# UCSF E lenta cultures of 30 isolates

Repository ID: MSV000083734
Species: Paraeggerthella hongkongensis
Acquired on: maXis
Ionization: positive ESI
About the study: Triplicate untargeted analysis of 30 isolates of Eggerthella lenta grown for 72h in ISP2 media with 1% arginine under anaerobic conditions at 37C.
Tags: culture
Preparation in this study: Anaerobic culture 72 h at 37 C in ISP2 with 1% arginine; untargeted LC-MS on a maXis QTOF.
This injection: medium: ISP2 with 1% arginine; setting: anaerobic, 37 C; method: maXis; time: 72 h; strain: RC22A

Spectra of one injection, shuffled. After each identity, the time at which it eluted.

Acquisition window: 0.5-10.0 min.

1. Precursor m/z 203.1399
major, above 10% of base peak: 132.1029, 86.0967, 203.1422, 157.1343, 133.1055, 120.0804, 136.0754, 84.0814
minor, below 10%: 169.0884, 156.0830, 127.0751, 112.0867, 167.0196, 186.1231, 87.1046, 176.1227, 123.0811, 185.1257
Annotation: C9H19N2O3+; most likely C9H18N2O3 as [M+H]+. No structure assigned. (p = 0.96). It comes off at 0.8 min.
Peak assignments: 84.0814: C5H10N+; 86.0967: C5H12N+; 120.0804: C8H10N+; 123.0811: C8H11O+; 127.0751: C7H11O2+; 132.1029: C6H14NO2+; 136.0754: C8H10NO+; 157.1343: C8H17N2O+
Ranked candidates for C9H18N2O3 [M+H]+: Ala-Leu, CC(C)CC(NC(=O)C(C)N)C(=O)O: 35%; Ala-Ile, CCC(C)C(NC(=O)C(C)N)C(=O)O: 18%; something else: 47%

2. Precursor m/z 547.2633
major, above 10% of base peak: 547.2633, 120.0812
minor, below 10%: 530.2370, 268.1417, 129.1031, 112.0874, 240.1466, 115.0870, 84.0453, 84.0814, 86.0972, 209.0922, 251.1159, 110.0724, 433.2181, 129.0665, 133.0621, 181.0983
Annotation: C24H35N8O7+; most likely C24H34N8O7 as [M+H]+. No structure assigned. (p = 0.97). It comes off at 2.3 min.
Peak assignments: 84.0453: C4H6NO+; 84.0814: C5H10N+; 86.0972: C5H12N+; 112.0874: C5H10N3+; 115.0870: C5H11N2O+; 120.0812: C8H10N+; 129.0665: C5H9N2O2+; 129.1031: C6H13N2O+; 181.0983: C9H13N2O2+; 209.0922: C10H13N2O3+; 240.1466: C10H18N5O2+; 268.1417: C11H18N5O3+; 530.2370: C24H32N7O7+; 547.2633: C24H35N8O7+ precursor
Ranked candidates for C24H34N8O7 [M+H]+: N=C(N)NCCCC(NC(=O)C1CCC(=O)N1)C(=O)NC(Cc1ccccc1)C(=O)NC(CC(N)=O)C(=O)O (in silico): 21%; something else: 79%

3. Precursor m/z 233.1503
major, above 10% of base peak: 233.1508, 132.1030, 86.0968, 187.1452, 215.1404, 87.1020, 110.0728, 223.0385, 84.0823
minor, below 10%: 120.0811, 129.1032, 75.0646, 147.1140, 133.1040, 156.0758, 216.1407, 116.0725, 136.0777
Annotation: C10H21N2O4+; most likely C10H20N2O4 as [M+H]+. No structure assigned. Class: Carboxylic acids and derivatives. (p = 0.96). It comes off at 0.9 min.
Peak assignments: 86.0968: C5H12N+; 120.0811: C8H10N+; 129.1032: C6H13N2O+; 132.1030: C6H14NO2+; 147.1140: C6H15N2O2+; 187.1452: C9H19N2O2+; 215.1404: C10H19N2O3+; 233.1508: C10H21N2O4+ precursor
Ranked candidates for C10H20N2O4 [M+H]+: Threonylleucine, CC(C)CC(NC(=O)C(N)C(C)O)C(=O)O: 6%; Thr-Ile, CCC(C)C(NC(=O)C(N)C(C)O)C(=O)O: 4%; something else: 90%

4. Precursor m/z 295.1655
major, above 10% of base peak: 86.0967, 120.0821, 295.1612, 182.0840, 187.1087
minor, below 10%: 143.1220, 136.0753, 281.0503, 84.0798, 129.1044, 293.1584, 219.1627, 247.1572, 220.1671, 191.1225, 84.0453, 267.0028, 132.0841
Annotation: C15H23N2O4+; most likely C15H22N2O4 as [M+H]+. No structure assigned. (p = 0.93). It comes off at 1.4 min.
Peak assignments: 84.0453: C4H6NO+; 86.0967: C5H12N+; 136.0753: C8H10NO+; 182.0840: C12H10N2+•; 187.1087: C8H15N2O3+
Ranked candidates for C15H22N2O4 [M+H]+: H-Leu-Tyr-OH, CC(C)CC(N)C(=O)NC(Cc1ccc(O)cc1)C(=O)O: 42%; Ile-Tyr, CCC(C)C(N)C(=O)NC(Cc1ccc(O)cc1)C(=O)O: 11%; something else: 47%

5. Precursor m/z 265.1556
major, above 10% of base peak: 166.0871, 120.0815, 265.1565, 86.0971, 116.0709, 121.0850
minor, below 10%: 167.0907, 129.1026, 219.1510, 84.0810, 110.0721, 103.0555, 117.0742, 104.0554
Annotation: C14H21N2O3+; most likely C14H20N2O3 as [M+H]+. No structure assigned. (p = 0.98). It comes off at 2.4 min.
Peak assignments: 84.0810: C5H10N+; 86.0971: C5H12N+; 116.0709: C5H10NO2+; 120.0815: C8H10N+; 129.1026: C6H13N2O+; 166.0871: C9H12NO2+; 219.1510: C13H19N2O+; 265.1565: C14H21N2O3+ precursor
Ranked candidates for C14H20N2O3 [M+H]+: Valylphenylalanine, CC(C)C(N)C(=O)NC(Cc1ccccc1)C(=O)O: 30%; something else: 70%

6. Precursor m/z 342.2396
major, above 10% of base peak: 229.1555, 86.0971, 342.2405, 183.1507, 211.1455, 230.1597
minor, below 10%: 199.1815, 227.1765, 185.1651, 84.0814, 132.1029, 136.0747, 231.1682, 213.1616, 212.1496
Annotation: Level 3: C17H31N3O4 | [M+H]+ | diprotin A or isomer | C(C)C(C)C(NC(=O)C1CCCN1C(=O)C(N)C(C)CC)C(=O)O. It comes off at 2.6 min.
Peak assignments: 86.0971: C5H12N+; 132.1029: C6H14NO2+; 183.1507: C10H19N2O+; 211.1455: C11H19N2O2+; 229.1555: C11H21N2O3+; 342.2405: C17H32N3O4+ precursor

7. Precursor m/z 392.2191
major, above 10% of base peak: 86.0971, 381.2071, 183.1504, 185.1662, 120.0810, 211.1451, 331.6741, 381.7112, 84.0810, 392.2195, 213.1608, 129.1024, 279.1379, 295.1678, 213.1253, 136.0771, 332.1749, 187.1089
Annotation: C20H30N3O5+; most likely C20H29N3O5 as [M+H]+. No structure assigned. (p = 0.98). It comes off at 2.5 min.
Peak assignments: 84.0810: C5H10N+; 86.0971: C5H12N+; 120.0810: C8H10N+; 129.1024: C6H13N2O+; 183.1504: C10H19N2O+; 185.1662: C10H21N2O+; 187.1089: C8H15N2O3+; 211.1451: C11H19N2O2+; 213.1253: C13H15N3+•; 213.1608: C11H21N2O2+; 279.1379: C19H19O2+; 295.1678: C18H21N3O+•; 332.1749: C18H24N2O4+•; 392.2195: C20H30N3O5+ precursor
Ranked candidates for C20H29N3O5 [M+H]+: Pro-Ile-Tyr, CCC(C)C(NC(=O)C1CCCN1)C(=O)NC(Cc1ccc(O)cc1)C(=O)O: 7%; Pro-Leu-Tyr, CC(C)CC(NC(=O)C1CCCN1)C(=O)NC(Cc1ccc(O)cc1)C(=O)O: 7%; something else: 86%

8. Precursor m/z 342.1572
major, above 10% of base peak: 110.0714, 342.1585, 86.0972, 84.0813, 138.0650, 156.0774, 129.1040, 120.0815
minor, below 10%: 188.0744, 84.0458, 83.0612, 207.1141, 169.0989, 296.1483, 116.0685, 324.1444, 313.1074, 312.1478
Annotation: Composition C17H20N5O3+; not identified further. (p = 0.99). It comes off at 0.9 min.
Peak assignments: 83.0612: C4H7N2+; 84.0813: C5H10N+; 86.0972: C5H12N+; 110.0714: C5H8N3+; 120.0815: C8H10N+; 156.0774: C6H10N3O2+; 207.1141: C11H15N2O2+; 312.1478: C16H18N5O2+; 324.1444: C17H18N5O2+; 342.1585: C17H20N5O3+ precursor
